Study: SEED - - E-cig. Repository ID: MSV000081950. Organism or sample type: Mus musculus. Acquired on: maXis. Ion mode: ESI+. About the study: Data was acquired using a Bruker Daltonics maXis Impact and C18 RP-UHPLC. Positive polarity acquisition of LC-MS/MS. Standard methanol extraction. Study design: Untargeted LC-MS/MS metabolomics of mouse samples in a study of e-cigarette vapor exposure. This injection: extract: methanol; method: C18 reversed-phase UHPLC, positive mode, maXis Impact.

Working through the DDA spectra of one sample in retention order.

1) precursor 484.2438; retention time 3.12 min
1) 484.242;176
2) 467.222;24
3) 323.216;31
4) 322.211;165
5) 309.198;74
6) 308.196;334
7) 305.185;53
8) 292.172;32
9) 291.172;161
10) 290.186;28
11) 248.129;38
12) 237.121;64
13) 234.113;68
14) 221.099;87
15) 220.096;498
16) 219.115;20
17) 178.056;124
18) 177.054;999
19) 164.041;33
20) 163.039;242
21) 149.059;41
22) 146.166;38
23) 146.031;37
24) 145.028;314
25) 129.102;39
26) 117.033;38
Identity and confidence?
Level 3: C26H33N3O6 | [M+H]+ | Caffeoyl,feruloyl-spermidine or isomer | COc1cc(C=CC(=O)NCCCCNCCCNC(=O)C=Cc2ccc(O)c(O)c2)ccc1O.
Peaks:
163.039: C9H7O3+
177.054: C10H9O3+
220.096: C12H14NO3+
291.172: C21H23O+
308.196: C16H26N3O3+
322.211: C17H28N3O3+
484.242: precursor

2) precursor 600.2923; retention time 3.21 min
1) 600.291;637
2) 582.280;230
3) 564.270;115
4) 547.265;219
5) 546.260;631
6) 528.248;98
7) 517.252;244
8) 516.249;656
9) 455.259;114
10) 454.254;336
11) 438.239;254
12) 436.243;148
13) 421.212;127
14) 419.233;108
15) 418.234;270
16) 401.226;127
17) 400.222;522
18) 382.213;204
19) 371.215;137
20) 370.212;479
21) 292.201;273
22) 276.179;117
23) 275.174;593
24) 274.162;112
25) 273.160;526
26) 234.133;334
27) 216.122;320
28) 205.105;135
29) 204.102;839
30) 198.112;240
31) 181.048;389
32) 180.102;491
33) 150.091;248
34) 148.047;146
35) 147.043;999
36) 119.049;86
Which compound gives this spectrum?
C31H42N3O9+; most likely C31H41N3O9 as [M+H]+. No structure assigned.
Structure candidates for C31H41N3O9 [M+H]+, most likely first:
O=C(C=Cc1ccc(O)cc1)NCCCN(CCCCNCC(=O)C(O)C(O)C(O)CO)C(=O)C=Cc1ccc(O)cc1 (in silico): 0.14
other: 0.86
Peaks:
119.049: C8H7O+
147.043: C9H7O2+
150.091: C9H12NO+
180.102: C10H14NO2+
181.048: C9H9O4+
198.112: C10H16NO3+
204.102: C12H14NO2+
216.122: C10H18NO4+
234.133: C10H20NO5+
273.160: C16H21N2O2+
275.174: C16H23N2O2+
292.201: C16H26N3O2+
516.249: C30H34N3O5+
528.248: C31H34N3O5+
546.260: C31H36N3O6+
564.270: C31H38N3O7+
582.280: C31H40N3O8+
600.291: precursor

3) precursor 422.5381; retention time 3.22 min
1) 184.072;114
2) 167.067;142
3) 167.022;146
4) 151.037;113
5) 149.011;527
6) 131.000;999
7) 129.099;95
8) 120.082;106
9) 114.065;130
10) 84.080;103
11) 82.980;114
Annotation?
No annotation.

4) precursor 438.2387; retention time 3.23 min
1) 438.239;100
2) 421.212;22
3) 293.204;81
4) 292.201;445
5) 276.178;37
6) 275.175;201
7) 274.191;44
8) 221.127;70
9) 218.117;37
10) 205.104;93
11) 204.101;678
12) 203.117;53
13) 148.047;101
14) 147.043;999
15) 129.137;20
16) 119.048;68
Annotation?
[M+H]+ of Dicoumaroyl Spermidine (C25H31N3O4); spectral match. O=C(C=Cc1ccc(O)cc1)NCCCCNCCCNC(=O)C=Cc1ccc(O)cc1 Possibly an in-source product of 2.
Peaks:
119.048: C8H7O+ from *C=Cc1ccc(O)cc1
129.137: C7H17N2+
147.043: C9H7O2+ coumaroyl acylium
203.117: C12H15N2O+
204.101: C12H14NO2+ from *CCCNC(=O)C=Cc1ccc(O)cc1
221.127: C12H17N2O2+ from *NCCCNC(=O)C=Cc1ccc(O)cc1
274.191: C16H24N3O+
275.175: C16H23N2O2+
292.201: C16H26N3O2+
421.212: C25H29N2O4+
438.239: precursor

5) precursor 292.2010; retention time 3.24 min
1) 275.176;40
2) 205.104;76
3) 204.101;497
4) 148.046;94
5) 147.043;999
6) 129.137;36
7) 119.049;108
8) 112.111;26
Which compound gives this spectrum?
Level 3: related to the [M+H]+ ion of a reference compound, NCCCCNCCCNC(=O)C=Cc1ccccc1, with +O (+15.9949 Da). So [M+H]+ of C16H25N3O2. The link is tentative. May be an in-source fragment of 2.
Peaks:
112.111: C7H14N+
119.049: C8H7O+
147.043: C9H7O2+
204.101: C12H14NO2+
275.176: C16H23N2O2+

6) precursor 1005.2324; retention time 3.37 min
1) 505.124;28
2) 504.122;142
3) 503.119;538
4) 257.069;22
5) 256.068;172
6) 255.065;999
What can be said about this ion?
Composition C48H45O24+; not identified further.
Peaks:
255.065: C15H11O4+

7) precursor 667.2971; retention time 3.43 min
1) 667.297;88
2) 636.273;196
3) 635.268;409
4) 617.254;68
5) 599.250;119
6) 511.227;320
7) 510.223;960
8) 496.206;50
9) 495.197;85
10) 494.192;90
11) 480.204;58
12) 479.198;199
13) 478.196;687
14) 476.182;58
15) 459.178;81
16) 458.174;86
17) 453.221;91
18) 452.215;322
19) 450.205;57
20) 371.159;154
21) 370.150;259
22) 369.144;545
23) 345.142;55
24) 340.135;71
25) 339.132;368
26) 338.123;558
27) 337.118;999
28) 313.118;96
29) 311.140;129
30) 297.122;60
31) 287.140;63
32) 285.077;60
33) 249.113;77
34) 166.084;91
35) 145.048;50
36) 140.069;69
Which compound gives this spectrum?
C34H43N4O10+; most likely C34H42N4O10 as [M+H]+. No structure assigned.
Structure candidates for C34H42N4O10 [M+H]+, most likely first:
COC(=O)C1C(=O)c2c([nH]c(CC3NC(=O)C(C)=C3CCO)c2C)C1c1[nH]c(CC2NC(=O)C(C(O)CO)=C2C)c(C)c1CCC(=O)O (in silico): 0.16
other: 0.84
Peaks:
140.069: C7H10NO2+
145.048: C6H9O4+
166.084: C9H12NO2+
287.140: C21H19O+
297.122: C17H17N2O3+
338.123: C16H20NO7+
339.132: C19H19N2O4+
345.142: C18H21N2O5+
450.205: C18H32N3O10+
452.215: C25H30N3O5+
599.250: C33H35N4O7+
617.254: C33H37N4O8+
635.268: C33H39N4O9+
667.297: precursor

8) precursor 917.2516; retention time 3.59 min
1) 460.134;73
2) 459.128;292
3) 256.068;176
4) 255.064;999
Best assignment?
Composition C46H45O20+; not identified further.
Peaks:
255.064: C15H11O4+

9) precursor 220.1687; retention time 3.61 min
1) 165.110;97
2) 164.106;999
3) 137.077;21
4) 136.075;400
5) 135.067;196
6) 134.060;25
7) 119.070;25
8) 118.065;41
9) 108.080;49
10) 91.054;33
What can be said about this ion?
Neutral formula C14H21NO ([M+H]+); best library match 6-Ethoxy-2,3,4-trimethyl-1,2,3,4-tetrahydroquinoline, SMILES CCOc1ccc2c(c1)C(C)CC(C)(C)N2. Isomers are not excluded.
Peaks:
91.054: C7H7+ benzyl/tropylium
108.080: C7H10N+
118.065: C8H8N+
134.060: C8H8NO+
136.075: C8H10NO+
164.106: C10H14NO+

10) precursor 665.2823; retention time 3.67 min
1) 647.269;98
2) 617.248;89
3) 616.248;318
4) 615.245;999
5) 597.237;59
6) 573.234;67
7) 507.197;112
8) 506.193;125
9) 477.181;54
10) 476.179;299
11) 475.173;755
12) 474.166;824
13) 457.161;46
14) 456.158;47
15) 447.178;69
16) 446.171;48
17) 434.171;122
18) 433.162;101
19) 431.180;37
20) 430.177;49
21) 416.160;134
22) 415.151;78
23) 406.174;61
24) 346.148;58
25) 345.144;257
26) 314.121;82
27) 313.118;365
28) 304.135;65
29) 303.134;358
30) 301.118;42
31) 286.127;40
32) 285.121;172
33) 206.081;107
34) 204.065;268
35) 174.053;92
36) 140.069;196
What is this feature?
C34H41N4O10+; most likely C34H40N4O10 as [M+H]+. No structure assigned.
Peaks:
140.069: C7H10NO2+
174.053: C10H8NO2+
204.065: C11H10NO3+
206.081: C11H12NO3+
285.121: C16H17N2O3+
406.174: C23H24N3O4+
416.160: C24H22N3O4+
573.234: C31H33N4O7+
597.237: C31H37N2O10+
615.245: C33H35N4O8+
647.269: C34H39N4O9+

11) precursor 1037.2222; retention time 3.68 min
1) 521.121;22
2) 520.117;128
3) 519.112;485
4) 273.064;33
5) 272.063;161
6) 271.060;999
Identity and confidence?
Composition C48H45O26+; not identified further.
Structure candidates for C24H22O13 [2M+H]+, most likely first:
O=C(O)CC(=O)OCC1OC(Oc2cc(O)c3c(=O)cc(-c4ccc(O)cc4)oc3c2)C(O)C(O)C1O: 0.10
Malonylgenistin, O=C(O)CC(=O)OCC1OC(Oc2cc(O)c3c(=O)c(-c4ccc(O)cc4)coc3c2)C(O)C(O)C1O: 0.05
other: 0.85
Peaks:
271.060: C15H11O5+

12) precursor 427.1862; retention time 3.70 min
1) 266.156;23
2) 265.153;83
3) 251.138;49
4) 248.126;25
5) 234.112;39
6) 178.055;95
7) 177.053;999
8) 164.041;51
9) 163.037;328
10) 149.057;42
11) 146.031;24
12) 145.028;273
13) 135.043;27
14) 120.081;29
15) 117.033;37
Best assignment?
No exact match. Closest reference: Feruloylputrescine, COc1cc(C=CC(=O)NCCCCN)ccc1O ([M+H]+ 265.1547), shifted by +162.0317 (+C9H6O3). Likely C23H26N2O6, observed as [M+H]+. The scaffold is a hypothesis.
Peaks:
117.033: C8H5O+
135.043: C8H7O2+
145.028: C9H5O2+
177.053: C10H9O3+
234.112: C13H16NO3+
248.126: C14H18NO3+
251.138: C13H19N2O3+
265.153: C14H21N2O3+

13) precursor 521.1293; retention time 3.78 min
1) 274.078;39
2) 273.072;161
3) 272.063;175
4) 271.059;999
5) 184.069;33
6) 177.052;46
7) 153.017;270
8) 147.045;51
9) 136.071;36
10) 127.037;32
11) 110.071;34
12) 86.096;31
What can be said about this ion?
Composition C24H25O13+; not identified further.
Peaks:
153.017: C7H5O4+
271.059: C15H11O5+

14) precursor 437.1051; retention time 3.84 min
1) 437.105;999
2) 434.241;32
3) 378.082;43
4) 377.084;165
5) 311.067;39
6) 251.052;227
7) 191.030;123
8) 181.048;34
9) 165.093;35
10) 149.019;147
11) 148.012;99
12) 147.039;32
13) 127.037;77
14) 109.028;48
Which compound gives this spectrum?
C18H22NaO11+; most likely C18H22O11 as [M+Na]+. No structure assigned.
Peaks:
109.028: C6H5O2+
147.039: C7H8NaO2+
149.019: C6H6NaO3+
181.048: C9H9O4+
191.030: C8H8NaO4+
437.105: precursor

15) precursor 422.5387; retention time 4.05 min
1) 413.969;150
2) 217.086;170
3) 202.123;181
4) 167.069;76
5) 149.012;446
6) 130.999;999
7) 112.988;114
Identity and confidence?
Not annotated.

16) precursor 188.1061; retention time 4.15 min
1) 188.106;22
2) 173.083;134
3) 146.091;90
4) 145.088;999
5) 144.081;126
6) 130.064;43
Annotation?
C12H14NO+; most likely C12H13NO as [M+H]+. No structure assigned.
Peaks:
130.064: C9H8N+
144.081: C10H10N+
188.106: precursor

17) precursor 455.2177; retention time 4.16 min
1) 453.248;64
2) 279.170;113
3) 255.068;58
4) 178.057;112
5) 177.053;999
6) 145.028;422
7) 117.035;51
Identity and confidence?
C25H31N2O6+; most likely C25H30N2O6 as [M+H]+. No structure assigned. Class: Cinnamic acids and derivatives.
Structure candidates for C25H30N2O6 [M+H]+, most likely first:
COc1cc(C=CC(=O)NCCCCCNC(=O)C=Cc2ccc(O)c(OC)c2)ccc1O (in silico): 0.21
other: 0.79
Peaks:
145.028: C9H5O2+
177.053: C10H9O3+

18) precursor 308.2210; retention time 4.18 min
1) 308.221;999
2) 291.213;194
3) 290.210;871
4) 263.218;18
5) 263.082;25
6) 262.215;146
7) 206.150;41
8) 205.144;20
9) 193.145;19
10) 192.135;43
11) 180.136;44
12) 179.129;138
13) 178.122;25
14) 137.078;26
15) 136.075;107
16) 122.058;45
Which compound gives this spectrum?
C18H30NO3+; most likely C18H29NO3 as [M+H]+. No structure assigned.
Peaks:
136.075: C8H10NO+
180.136: C11H18NO+
262.215: C17H28NO+
290.210: C18H28NO2+
308.221: precursor
